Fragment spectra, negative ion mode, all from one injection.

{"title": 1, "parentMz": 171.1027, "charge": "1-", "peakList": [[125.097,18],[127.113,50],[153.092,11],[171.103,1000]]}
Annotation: The ion is C9H15O3-. Confidence 1.00.
Peak formulas, by exact mass: 171.103 = precursor; 153.092 = C9H13O2- loss of H2O; 127.113 = C8H15O- loss of CO2; 125.097 = C8H13O- loss of CH2O2

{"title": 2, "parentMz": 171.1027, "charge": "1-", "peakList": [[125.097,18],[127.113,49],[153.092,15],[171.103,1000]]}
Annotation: The ion is C9H15O3-. Confidence 1.00.
Peak formulas, by exact mass: 171.103 = precursor; 153.092 = C9H13O2- loss of H2O; 127.113 = C8H15O- loss of CO2; 125.097 = C8H13O- loss of CH2O2

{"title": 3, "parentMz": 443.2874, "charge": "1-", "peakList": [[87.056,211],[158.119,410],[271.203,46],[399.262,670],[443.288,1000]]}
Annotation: Ion C21H39N4O6-, likely [M-H]- of C21H40N4O6; structure open. Likely class: Polypeptides. Confidence 0.96.
Peak formulas, by exact mass: 443.288 = precursor; 399.262 = C19H35N4O5- loss of C2H4O; 271.203 = C14H27N2O3- loss of C7H12N2O3; 158.119 = C8H16NO2-; 87.056 = C3H7N2O-

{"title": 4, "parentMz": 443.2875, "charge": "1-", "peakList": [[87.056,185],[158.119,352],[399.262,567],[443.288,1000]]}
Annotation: Ion C21H39N4O6-, likely [M-H]- of C21H40N4O6; structure open. Likely class: Polypeptides. Confidence 0.96.
Peak formulas, by exact mass: 443.288 = precursor; 399.262 = C19H35N4O5- loss of C2H4O; 158.119 = C8H16NO2-; 87.056 = C3H7N2O-

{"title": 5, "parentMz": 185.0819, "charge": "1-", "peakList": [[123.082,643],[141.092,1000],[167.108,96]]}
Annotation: The ion is C9H13O4-. Confidence 1.00.
Peak formulas, by exact mass: 141.092 = C8H13O2- loss of CO2; 123.082 = C8H11O- loss of CH2O3
Possible structures for C9H14O4 [M-H]- (probability): 1,1-Cyclopentanediacetic acid, O=C(O)CC1(CC(=O)O)CCCC1, p=0.14; other, p=0.86
